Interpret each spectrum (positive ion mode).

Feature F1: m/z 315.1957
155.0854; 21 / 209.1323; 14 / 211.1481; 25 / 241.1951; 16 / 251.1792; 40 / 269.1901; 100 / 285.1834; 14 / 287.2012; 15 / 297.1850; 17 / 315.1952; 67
The ion is C20H27O3+. Likely class: Prenol lipids. Confidence 1.00. RT = 184 s.
Peak assignments: 155.0854 C12H11+ (C8H16O3 lost); 209.1323 C16H17+ (C4H10O3 lost); 211.1481 C16H19+ (C4H8O3 lost); 241.1951 C18H25+ (C2H2O3 lost); 251.1792 C19H23+ (CH2O2 + H2O lost); 269.1901 C19H25O+ (CH2O2 lost); 287.2012 C19H27O2+ (CO lost); 297.1850 C20H25O2+ (H2O lost); 315.1952 C20H27O3+ precursor

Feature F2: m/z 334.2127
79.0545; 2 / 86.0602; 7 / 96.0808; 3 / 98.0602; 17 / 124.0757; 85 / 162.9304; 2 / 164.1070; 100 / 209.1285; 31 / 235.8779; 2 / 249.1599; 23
Likely formula C18H27N3O3 ([M+H]+, ion C18H28N3O3+). Confidence 0.92. RT = 170 s.
Possible structures for C18H27N3O3 [M+H]+ (probability): O=C1CCCN1C=CCC(CCN1CCCC1=O)N1CCCC1=O (in silico), p=0.07; O=C1CCCN1C1CC(N2CCCC2=O)CC(N2CCCC2=O)C1 (in silico), p=0.03; not listed, p=0.90
Peak assignments: 86.0602 C4H8NO+; 98.0602 C5H8NO+; 124.0757 C7H10NO+; 164.1070 C10H14NO+ (C8H14N2O2 lost); 209.1285 C11H17N2O2+ (C7H11NO lost); 249.1599 C14H21N2O2+ (C4H7NO lost)

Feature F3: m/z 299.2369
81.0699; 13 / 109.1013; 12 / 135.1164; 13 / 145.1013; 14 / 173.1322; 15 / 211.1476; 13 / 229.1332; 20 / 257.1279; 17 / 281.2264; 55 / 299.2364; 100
The ion is C21H31O+. Confidence 1.00. RT = 225 s.
Possible structures (probability): 5beta-pregnan-3,20-dione, CC(=O)C1CCC2C3CCC4CC(=O)CCC4(C)C3CCC12C as [M+H-H2O]+, p=0.43; CC(=O)C1CCC2C3C=CC4=CCCCC4(C)C3CCC12C as [M+H]+, p=0.11; not listed, p=0.46
Peak assignments: 81.0699 C6H9+; 109.1013 C8H13+ (C13H18O lost); 135.1164 C10H15+ (C11H16O lost); 145.1013 C11H13+ (C10H18O lost); 173.1322 C13H17+ (C8H14O lost); 211.1476 C16H19+ (C5H12O lost); 281.2264 C21H29+ (H2O lost); 299.2364 C21H31O+ precursor

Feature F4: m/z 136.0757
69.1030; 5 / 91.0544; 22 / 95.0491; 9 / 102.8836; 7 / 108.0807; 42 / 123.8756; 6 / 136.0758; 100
The ion is C8H10NO+. Confidence 1.00. RT = 170 s.
Peak assignments: 91.0544 C7H7+ (CH3NO lost); 95.0491 C6H7O+ (C2H3N lost); 108.0807 C7H10N+ (CO lost); 136.0758 C8H10NO+ precursor

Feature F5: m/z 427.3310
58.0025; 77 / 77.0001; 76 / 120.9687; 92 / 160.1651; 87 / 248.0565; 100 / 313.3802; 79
No annotation. RT = 247 s

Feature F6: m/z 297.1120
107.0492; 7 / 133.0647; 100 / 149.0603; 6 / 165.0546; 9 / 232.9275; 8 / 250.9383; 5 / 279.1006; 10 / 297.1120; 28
The ion is C18H17O4+. Confidence 1.00. RT = 218 s.
Peak assignments: 107.0492 C7H7O+ (C11H10O3 lost); 133.0647 C9H9O+ (C9H8O3 lost); 149.0603 C9H9O2+ (C9H8O2 lost); 165.0546 C9H9O3+ (C9H8O lost); 279.1006 C18H15O3+ (H2O lost); 297.1120 C18H17O4+ precursor

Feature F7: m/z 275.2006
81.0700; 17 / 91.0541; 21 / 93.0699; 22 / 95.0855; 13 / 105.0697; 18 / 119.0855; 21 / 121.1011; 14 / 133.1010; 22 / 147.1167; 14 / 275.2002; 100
The ion is C18H27O2+. Likely class: Fatty Acyls. Confidence 1.00. RT = 258 s.
Peak assignments: 81.0700 C6H9+ (C12H18O2 lost); 91.0541 C7H7+ (C11H20O2 lost); 93.0699 C7H9+ (C11H18O2 lost); 95.0855 C7H11+ (C11H16O2 lost); 105.0697 C8H9+ (C10H18O2 lost); 119.0855 C9H11+ (C9H16O2 lost); 121.1011 C9H13+ (C9H14O2 lost); 133.1010 C10H13+ (C8H14O2 lost); 147.1167 C11H15+ (C7H12O2 lost); 275.2002 C18H27O2+ precursor

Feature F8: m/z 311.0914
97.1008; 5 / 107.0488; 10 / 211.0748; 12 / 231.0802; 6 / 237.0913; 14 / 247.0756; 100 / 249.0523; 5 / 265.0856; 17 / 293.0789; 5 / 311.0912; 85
Likely formula C18H14O5 ([M+H]+, ion C18H15O5+). Confidence 0.95. RT = 194 s.
Peak assignments: 107.0488 C7H7O+; 211.0748 C14H11O2+ (C4H4O3 lost); 231.0802 C17H11O+ (CH4O4 lost); 237.0913 C16H13O2+ (C2H2O3 lost); 247.0756 C17H11O2+ (CH2O2 + H2O lost); 265.0856 C17H13O3+ (CH2O2 lost); 311.0912 C18H15O5+ precursor

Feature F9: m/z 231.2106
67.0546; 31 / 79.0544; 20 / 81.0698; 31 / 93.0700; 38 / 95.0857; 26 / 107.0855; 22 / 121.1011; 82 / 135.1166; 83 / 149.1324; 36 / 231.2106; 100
The ion is C17H27+. Confidence 1.00. RT = 256 s.
Peak assignments: 67.0546 C5H7+ (C12H20 lost); 79.0544 C6H7+ (C11H20 lost); 81.0698 C6H9+ (C11H18 lost); 93.0700 C7H9+ (C10H18 lost); 95.0857 C7H11+ (C10H16 lost); 107.0855 C8H11+ (C9H16 lost); 121.1011 C9H13+ (C8H14 lost); 135.1166 C10H15+ (C7H12 lost); 149.1324 C11H17+ (C6H10 lost); 231.2106 C17H27+ precursor

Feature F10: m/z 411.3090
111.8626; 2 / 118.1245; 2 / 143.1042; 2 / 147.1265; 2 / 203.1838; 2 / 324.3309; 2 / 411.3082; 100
Not annotated. RT = 241 s

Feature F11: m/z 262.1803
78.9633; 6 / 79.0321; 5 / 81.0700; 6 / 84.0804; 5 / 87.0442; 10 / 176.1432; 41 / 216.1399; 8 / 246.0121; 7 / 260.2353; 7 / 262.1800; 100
Likely formula C16H23NO2 ([M+H]+, ion C16H24NO2+). Confidence 0.95. RT = 205 s.
Possible structures for C16H23NO2 [M+H]+ (probability): Betaprodine, CCC(=O)OC1(c2ccccc2)CCN(C)CC1C, p=0.15; CCN(CCCC(=O)O)c1cccc2c1CCCC2, p=0.04; not listed, p=0.81
Peak assignments: 81.0700 C6H9+ (C10H15NO2 lost); 84.0804 C5H10N+ (C11H14O2 lost); 87.0442 C4H7O2+ (C12H17N lost); 176.1432 C12H18N+ (C4H6O2 lost); 262.1800 C16H24NO2+ precursor

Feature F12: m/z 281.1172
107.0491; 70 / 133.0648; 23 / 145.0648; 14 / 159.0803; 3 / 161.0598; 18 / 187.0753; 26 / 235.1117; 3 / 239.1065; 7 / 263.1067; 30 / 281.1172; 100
The ion is C18H17O3+. Confidence 1.00. RT = 198 s.
Peak assignments: 107.0491 C7H7O+ (C11H10O2 lost); 133.0648 C9H9O+ (C9H8O2 lost); 145.0648 C10H9O+ (C8H8O2 lost); 159.0803 C11H11O+ (C7H6O2 lost); 161.0598 C10H9O2+ (C8H8O lost); 187.0753 C12H11O2+ (C6H6O lost); 235.1117 C17H15O+ (CH2O2 lost); 239.1065 C16H15O2+ (C2H2O lost); 263.1067 C18H15O2+ (H2O lost); 281.1172 C18H17O3+ precursor

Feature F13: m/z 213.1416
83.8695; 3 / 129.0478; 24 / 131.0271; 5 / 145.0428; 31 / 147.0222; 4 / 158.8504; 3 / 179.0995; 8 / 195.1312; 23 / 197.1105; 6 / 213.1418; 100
Unassigned. RT = 218 s

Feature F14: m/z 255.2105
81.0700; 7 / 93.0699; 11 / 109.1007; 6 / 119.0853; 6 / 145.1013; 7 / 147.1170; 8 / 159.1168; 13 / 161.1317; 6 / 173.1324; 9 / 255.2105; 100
The ion is C19H27+. Confidence 1.00. RT = 233 s.
Peak assignments: 81.0700 C6H9+ (C13H18 lost); 93.0699 C7H9+ (C12H18 lost); 109.1007 C8H13+ (C11H14 lost); 119.0853 C9H11+ (C10H16 lost); 145.1013 C11H13+ (C8H14 lost); 147.1170 C11H15+ (C8H12 lost); 159.1168 C12H15+ (C7H12 lost); 161.1317 C12H17+ (C7H10 lost); 173.1324 C13H17+ (C6H10 lost); 255.2105 C19H27+ precursor

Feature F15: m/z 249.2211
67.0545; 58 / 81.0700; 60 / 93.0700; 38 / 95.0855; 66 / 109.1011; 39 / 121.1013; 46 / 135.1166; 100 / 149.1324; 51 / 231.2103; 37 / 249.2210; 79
The ion is C17H29O+. Confidence 1.00. RT = 249 s.
Peak assignments: 67.0545 C5H7+ (C12H22O lost); 81.0700 C6H9+ (C11H20O lost); 93.0700 C7H9+ (C10H20O lost); 95.0855 C7H11+ (C10H18O lost); 109.1011 C8H13+ (C9H16O lost); 121.1013 C9H13+ (C8H16O lost); 135.1166 C10H15+ (C7H14O lost); 149.1324 C11H17+ (C6H12O lost); 231.2103 C17H27+ (H2O lost); 249.2210 C17H29O+ precursor

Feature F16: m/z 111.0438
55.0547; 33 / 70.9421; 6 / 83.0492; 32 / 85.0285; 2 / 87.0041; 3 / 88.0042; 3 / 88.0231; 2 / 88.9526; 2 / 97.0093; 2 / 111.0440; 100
The ion is C6H7O2+. Confidence 1.00. RT = 227 s.
Peak assignments: 55.0547 C4H7+ (C2O2 lost); 83.0492 C5H7O+ (CO lost); 85.0285 C4H5O2+ (C2H2 lost); 111.0440 C6H7O2+ precursor

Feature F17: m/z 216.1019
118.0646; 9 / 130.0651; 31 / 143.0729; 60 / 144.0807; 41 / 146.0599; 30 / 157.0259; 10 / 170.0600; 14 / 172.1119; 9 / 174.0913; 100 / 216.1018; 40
The ion is C13H14NO2+. Confidence 1.00. RT = 177 s.
Peak assignments: 118.0646 C8H8N+ (C5H6O2 lost); 130.0651 C9H8N+ (C4H6O2 lost); 143.0729 C10H9N+•; 144.0807 C10H10N+ (C3H4O2 lost); 146.0599 C9H8NO+ (C4H6O lost); 170.0600 C11H8NO+ (C2H6O lost); 172.1119 C12H14N+ (CO2 lost); 174.0913 C11H12NO+ (C2H2O lost); 216.1018 C13H14NO2+ precursor

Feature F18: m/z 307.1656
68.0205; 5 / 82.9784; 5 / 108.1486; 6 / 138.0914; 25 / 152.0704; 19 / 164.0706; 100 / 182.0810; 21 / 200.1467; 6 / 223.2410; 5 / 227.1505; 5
The ion is C16H23N2O4+. Confidence 0.99. RT = 182 s.
Peak assignments: 138.0914 C8H12NO+ (C8H11NO3 lost); 152.0704 C8H10NO2+ (C8H13NO2 lost); 164.0706 C9H10NO2+ (C7H13NO2 lost); 182.0810 C9H12NO3+ (C7H11NO lost)

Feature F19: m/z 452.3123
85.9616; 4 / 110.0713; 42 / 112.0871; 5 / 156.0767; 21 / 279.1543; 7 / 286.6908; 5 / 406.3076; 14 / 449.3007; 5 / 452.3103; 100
Likely formula C24H41N3O5 ([M+H]+, ion C24H42N3O5+). Confidence 0.91. RT = 249 s.
Possible structures for C24H41N3O5 [M+H]+ (probability): O=C(O)CCCCCCCCCCCCCCCCC(=O)NC(Cc1cnc[nH]1)C(=O)O (in silico), p=0.12; O=C(CCCCCCCC1OC1CCCCCCCCO)NC(Cc1cnc[nH]1)C(=O)O (in silico), p=0.04; not listed, p=0.84
Peak assignments: 110.0713 C5H8N3+; 112.0871 C5H10N3+; 156.0767 C6H10N3O2+; 406.3076 C23H40N3O3+ (CH2O2 lost); 452.3103 C24H42N3O5+ precursor

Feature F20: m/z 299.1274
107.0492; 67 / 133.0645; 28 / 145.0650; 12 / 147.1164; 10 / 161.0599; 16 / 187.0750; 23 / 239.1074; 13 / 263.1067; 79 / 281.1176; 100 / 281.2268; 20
[M+H]+ of C18H18O4. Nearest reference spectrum Enterolactone, c1(O)cccc(CC2COC(=O)C2Cc2cccc(O)c2)c1; the fit is partial, so an isomer is as likely. RT = 198 s.
Peak assignments: 107.0492 C7H7O+ (C11H12O3 lost); 133.0645 C9H9O+ (C9H10O3 lost); 145.0650 C10H9O+ (C8H10O3 lost); 161.0599 C10H9O2+ (C8H10O2 lost); 187.0750 C12H11O2+ (C6H8O2 lost); 239.1074 C16H15O2+ (C2H4O2 lost); 263.1067 C18H15O2+ (2 H2O lost); 281.1176 C18H17O3+ (H2O lost)

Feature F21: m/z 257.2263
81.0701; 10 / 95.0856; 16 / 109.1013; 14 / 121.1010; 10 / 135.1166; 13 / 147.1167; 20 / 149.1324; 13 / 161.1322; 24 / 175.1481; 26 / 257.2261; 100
The ion is C19H29+. Confidence 1.00. RT = 257 s.
Possible structures (probability): Androstane-3,17-diol, CC12CCC3C(CCC4CC(O)CCC43C)C1CCC2O as [M+H-2H2O]+, p=0.12; CC12CCCC1C1CC=C3CC(O)CCC3(C)C1CC2 as [M+H-H2O]+, p=0.09; CC12CCCC=C1CCC1C2CCC2(C)C(O)CCC12 as [M+H-H2O]+, p=0.09; not listed, p=0.70
Peak assignments: 81.0701 C6H9+ (C13H20 lost); 95.0856 C7H11+ (C12H18 lost); 109.1013 C8H13+ (C11H16 lost); 121.1010 C9H13+ (C10H16 lost); 135.1166 C10H15+ (C9H14 lost); 147.1167 C11H15+ (C8H14 lost); 149.1324 C11H17+ (C8H12 lost); 161.1322 C12H17+ (C7H12 lost); 175.1481 C13H19+ (C6H10 lost); 257.2261 C19H29+ precursor

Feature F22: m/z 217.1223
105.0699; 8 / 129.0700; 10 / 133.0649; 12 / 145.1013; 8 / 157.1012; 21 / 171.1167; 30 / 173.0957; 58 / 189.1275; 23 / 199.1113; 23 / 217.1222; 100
The ion is C14H17O2+. Confidence 1.00. RT = 243 s.
Peak assignments: 105.0699 C8H9+ (C6H8O2 lost); 129.0700 C10H9+ (C4H8O2 lost); 133.0649 C9H9O+ (C5H8O lost); 145.1013 C11H13+ (C3H4O2 lost); 157.1012 C12H13+ (C2H4O2 lost); 171.1167 C13H15+ (CH2O2 lost); 173.0957 C12H13O+ (C2H4O lost); 189.1275 C13H17O+ (CO lost); 199.1113 C14H15O+ (H2O lost); 217.1222 C14H17O2+ precursor

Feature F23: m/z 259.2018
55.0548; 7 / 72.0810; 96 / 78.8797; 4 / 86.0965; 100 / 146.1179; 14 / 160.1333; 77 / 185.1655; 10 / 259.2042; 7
Likely formula C13H26N2O3 ([M+H]+, ion C13H27N2O3+). Confidence 1.00. RT = 190 s.
Possible structures for C13H26N2O3 [M+H]+ (probability): CCOC(=O)C(NC(=O)C(N)C(C)C)C(C)CC (in silico), p=0.13; not listed, p=0.87
Peak assignments: 55.0548 C4H7+; 72.0810 C4H10N+ (C9H17NO3 lost); 86.0965 C5H12N+ (C8H15NO3 lost); 146.1179 C7H16NO2+ (C6H11NO lost); 160.1333 C8H18NO2+ (C5H9NO lost); 185.1655 C10H21N2O+ (C3H6O2 lost); 259.2042 C13H27N2O3+ precursor

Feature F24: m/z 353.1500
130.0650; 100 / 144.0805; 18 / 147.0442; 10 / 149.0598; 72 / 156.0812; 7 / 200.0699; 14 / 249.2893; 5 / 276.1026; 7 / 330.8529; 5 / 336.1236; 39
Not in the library, but it fragments like a known compound (O=C(O)C(Cc1c[nH]c2ccccc12)NCC=Cc1ccccc1) offset by +31.9898 = +O2. Formula C20H20N2O4, [M+H]+. Suggests two more oxygens. The link is tentative. RT = 176 s.
Peak assignments: 130.0650 C9H8N+; 144.0805 C10H10N+; 147.0442 C9H7O2+; 149.0598 C9H9O2+; 156.0812 C11H10N+ (C9H11NO4 lost); 200.0699 C12H10NO2+ (C8H11NO2 lost); 276.1026 C18H14NO2+ (C2H7NO2 lost); 336.1236 C20H18NO4+ (NH3 lost)

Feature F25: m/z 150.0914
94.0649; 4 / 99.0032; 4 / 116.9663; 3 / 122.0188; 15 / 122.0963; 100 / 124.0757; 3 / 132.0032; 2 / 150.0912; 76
The ion is C9H12NO+. Confidence 0.99. RT = 170 s.
Peak assignments: 94.0649 C6H8N+ (C3H4O lost); 122.0963 C8H12N+ (CO lost); 150.0912 C9H12NO+ precursor

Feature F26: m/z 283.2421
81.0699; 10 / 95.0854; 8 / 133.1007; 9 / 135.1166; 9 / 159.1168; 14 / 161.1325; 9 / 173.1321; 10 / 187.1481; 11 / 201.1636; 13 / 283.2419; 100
The ion is C21H31+. Confidence 0.95. RT = 247 s.
Possible structures for C21H34O2 [M+H-2H2O]+ (probability): C=CC1CCC2C3C(O)CC4CC(O)CCC4(C)C3CCC12C, p=0.16; C=CC1CCC2C3CCC4CC(O)CCC4(C)C3CC(O)C12C, p=0.09; not listed, p=0.75
Peak assignments: 81.0699 C6H9+; 95.0854 C7H11+ (C14H20 lost); 133.1007 C10H13+ (C11H18 lost); 135.1166 C10H15+ (C11H16 lost); 159.1168 C12H15+ (C9H16 lost); 161.1325 C12H17+ (C9H14 lost); 173.1321 C13H17+ (C8H14 lost); 187.1481 C14H19+ (C7H12 lost); 201.1636 C15H21+ (C6H10 lost); 283.2419 C21H31+ precursor

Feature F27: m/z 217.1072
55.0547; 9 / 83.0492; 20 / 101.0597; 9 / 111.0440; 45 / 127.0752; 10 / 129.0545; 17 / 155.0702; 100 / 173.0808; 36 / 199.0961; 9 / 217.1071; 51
The ion is C10H17O5+. Confidence 0.99. RT = 165 s.
Peak assignments: 55.0547 C4H7+ (C6H10O5 lost); 83.0492 C5H7O+ (C5H10O4 lost); 101.0597 C5H9O2+ (C5H8O3 lost); 111.0440 C6H7O2+ (C4H10O3 lost); 127.0752 C7H11O2+ (C3H6O3 lost); 129.0545 C6H9O3+ (C4H8O2 lost); 155.0702 C8H11O3+ (C2H6O2 lost); 173.0808 C8H13O4+ (C2H4O lost); 199.0961 C10H15O4+ (H2O lost); 217.1071 C10H17O5+ precursor

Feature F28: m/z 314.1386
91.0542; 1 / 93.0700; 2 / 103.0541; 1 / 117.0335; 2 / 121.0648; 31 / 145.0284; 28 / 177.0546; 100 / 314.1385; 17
Level 2: feruloyltyramine | C18H19NO4 | [M+H]+ | COc1cc(C=CC(=O)NCCc2ccc(O)cc2)ccc1O. RT = 211 s.
Peak assignments: 91.0542 C7H7+ benzyl/tropylium; 93.0700 C7H9+; 103.0541 C8H7+; 117.0335 C8H5O+ (C10H15NO3 lost); 121.0648 C8H9O+ (C10H11NO3 lost); 145.0284 C9H5O2+ (C9H15NO2 lost); 177.0546 C10H9O3+ feruloyl acylium; 314.1385 C18H20NO4+ precursor

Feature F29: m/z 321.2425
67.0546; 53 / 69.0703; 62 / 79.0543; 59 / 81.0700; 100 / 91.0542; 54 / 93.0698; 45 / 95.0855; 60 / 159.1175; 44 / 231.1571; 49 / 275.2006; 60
Likely formula C20H32O3 ([M+H]+, ion C20H33O3+). Confidence 0.82. RT = 252 s.
Peak assignments: 67.0546 C5H7+; 69.0703 C5H9+; 79.0543 C6H7+; 81.0700 C6H9+; 91.0542 C7H7+; 93.0698 C7H9+; 95.0855 C7H11+; 159.1175 C12H15+ (C8H18O3 lost); 275.2006 C18H27O2+ (C2H6O lost)

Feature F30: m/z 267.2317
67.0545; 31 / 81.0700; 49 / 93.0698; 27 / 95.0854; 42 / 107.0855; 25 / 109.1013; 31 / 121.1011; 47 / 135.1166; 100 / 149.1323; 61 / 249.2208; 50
The ion is C17H31O2+. Confidence 1.00. RT = 255 s.
Peak assignments: 67.0545 C5H7+; 81.0700 C6H9+ (C11H22O2 lost); 93.0698 C7H9+ (C10H22O2 lost); 95.0854 C7H11+ (C10H20O2 lost); 107.0855 C8H11+ (C9H20O2 lost); 109.1013 C8H13+ (C9H18O2 lost); 121.1011 C9H13+ (C8H18O2 lost); 135.1166 C10H15+ (C7H16O2 lost); 149.1323 C11H17+ (C6H14O2 lost); 249.2208 C17H29O+ (H2O lost)

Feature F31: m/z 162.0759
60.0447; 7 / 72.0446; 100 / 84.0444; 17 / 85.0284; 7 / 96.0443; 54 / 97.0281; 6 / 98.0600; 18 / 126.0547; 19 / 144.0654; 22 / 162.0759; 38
The ion is C6H12NO4+. Confidence 0.99. RT = 242 s.
Peak assignments: 60.0447 C2H6NO+ (C4H6O3 lost); 72.0446 C3H6NO+ (C3H6O3 lost); 84.0444 C4H6NO+ (C2H6O3 lost); 85.0284 C4H5O2+ (C2H7NO2 lost); 96.0443 C5H6NO+ (CH6O3 lost); 97.0281 C5H5O2+ (CH7NO2 lost); 98.0600 C5H8NO+ (CH2O2 + H2O lost); 126.0547 C6H8NO2+ (2 H2O lost); 144.0654 C6H10NO3+ (H2O lost); 162.0759 C6H12NO4+ precursor

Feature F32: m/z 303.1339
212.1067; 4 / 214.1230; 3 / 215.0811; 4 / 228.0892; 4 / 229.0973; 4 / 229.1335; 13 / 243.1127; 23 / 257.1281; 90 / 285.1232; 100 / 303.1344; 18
Likely formula C16H18N2O4 ([M+H]+, ion C16H19N2O4+). Confidence 0.97. RT = 217 s.
Possible structures for C16H18N2O4 [M+H]+ (probability): C=CC1=C(C)C(=CC2=C(C)C(CCC(=O)O)C(=O)N2)NC1=O, p=0.38; C=CC1=C(C)C(=O)NC1=CC1=C(C)C(CCC(=O)O)C(=O)N1, p=0.35; not listed, p=0.27
Peak assignments: 215.0811 C12H11N2O2+ (C4H8O2 lost); 229.1335 C14H17N2O+ (C2H2O3 lost); 243.1127 C14H15N2O2+ (C2H4O2 lost); 257.1281 C15H17N2O2+ (CH2O2 lost); 285.1232 C16H17N2O3+ (H2O lost); 303.1344 C16H19N2O4+ precursor

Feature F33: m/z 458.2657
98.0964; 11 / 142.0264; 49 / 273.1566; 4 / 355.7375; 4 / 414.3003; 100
No annotation. RT = 218 s

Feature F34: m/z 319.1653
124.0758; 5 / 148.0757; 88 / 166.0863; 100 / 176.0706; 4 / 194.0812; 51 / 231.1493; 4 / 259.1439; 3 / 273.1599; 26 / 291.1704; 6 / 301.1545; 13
Likely formula C17H22N2O4 ([M+H]+, ion C17H23N2O4+). Confidence 0.95. RT = 212 s.
Peak assignments: 124.0758 C7H10NO+ (C10H13NO3 lost); 148.0757 C9H10NO+ (C8H13NO3 lost); 166.0863 C9H12NO2+ (C8H11NO2 lost); 194.0812 C10H12NO3+ (C7H11NO lost); 231.1493 C14H19N2O+ (C3H4O3 lost); 273.1599 C16H21N2O2+ (CH2O2 lost); 291.1704 C16H23N2O3+ (CO lost); 301.1545 C17H21N2O3+ (H2O lost)

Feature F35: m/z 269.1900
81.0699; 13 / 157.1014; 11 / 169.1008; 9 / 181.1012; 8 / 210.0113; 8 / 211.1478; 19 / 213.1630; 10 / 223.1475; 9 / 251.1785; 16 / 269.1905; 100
The ion is C19H25O+. Confidence 0.99. RT = 184 s.
Peak assignments: 81.0699 C6H9+ (C13H16O lost); 157.1014 C12H13+ (C7H12O lost); 169.1008 C13H13+ (C6H12O lost); 181.1012 C14H13+ (C5H12O lost); 211.1478 C16H19+ (C3H6O lost); 213.1630 C16H21+ (C3H4O lost); 223.1475 C17H19+ (C2H6O lost); 251.1785 C19H23+ (H2O lost); 269.1905 C19H25O+ precursor

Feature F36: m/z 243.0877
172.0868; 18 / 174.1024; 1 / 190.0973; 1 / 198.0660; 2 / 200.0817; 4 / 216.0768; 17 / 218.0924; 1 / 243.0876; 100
Neutral formula C12H10N4O2 ([M+H]+); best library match lumichrome, SMILES Cc1cc2nc3[nH]c(=O)[nH]c(=O)c3nc2cc1C. RT = 195 s.
Peak assignments: 172.0868 C10H10N3+ (C2HNO2 lost); 198.0660 C11H8N3O+ (CH3NO lost); 200.0817 C11H10N3O+ (HNCO lost); 216.0768 C11H10N3O2+ (HCN lost); 243.0876 C12H11N4O2+ precursor

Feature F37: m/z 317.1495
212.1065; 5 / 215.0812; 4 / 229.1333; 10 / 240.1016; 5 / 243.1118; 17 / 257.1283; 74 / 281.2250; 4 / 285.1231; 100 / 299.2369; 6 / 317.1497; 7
Likely formula C17H20N2O4 ([M+H]+, ion C17H21N2O4+). Confidence 0.82. RT = 249 s.
Peak assignments: 212.1065 C14H14NO+ (C3H7NO3 lost); 229.1333 C14H17N2O+ (C3H4O3 lost); 240.1016 C15H14NO2+ (C2H7NO2 lost); 243.1118 C14H15N2O2+ (C3H6O2 lost); 257.1283 C15H17N2O2+ (C2H4O2 lost); 285.1231 C16H17N2O3+ (CH4O lost); 317.1497 C17H21N2O4+ precursor

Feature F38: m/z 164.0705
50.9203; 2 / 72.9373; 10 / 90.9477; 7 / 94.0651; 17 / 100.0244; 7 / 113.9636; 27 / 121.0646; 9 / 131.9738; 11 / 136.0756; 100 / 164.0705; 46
The ion is C9H10NO2+. Confidence 0.98. RT = 222 s.
Possible structures for C9H11NO3 [M+H-H2O]+ (probability): Tyrosine, NC(Cc1ccc(O)cc1)C(=O)O, p=0.15; 2-(2-imino-6-oxocyclohexylidene)propanoic acid, CC(C(=O)O)=C1C(=N)CCCC1=O, p=0.05; CC(=O)c1c(CO)cnc(C)c1O, p=0.04; 3-Hydroxyphenylalanine, NC(Cc1cccc(O)c1)C(=O)O, p=0.03; not listed, p=0.73
Peak assignments: 94.0651 C6H8N+ (C3H2O2 lost); 121.0646 C8H9O+ (HNCO lost); 136.0756 C8H10NO+ (CO lost); 164.0705 C9H10NO2+ precursor

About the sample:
Source given for the study: environmental samples
MS platform: Q Exactive
Method: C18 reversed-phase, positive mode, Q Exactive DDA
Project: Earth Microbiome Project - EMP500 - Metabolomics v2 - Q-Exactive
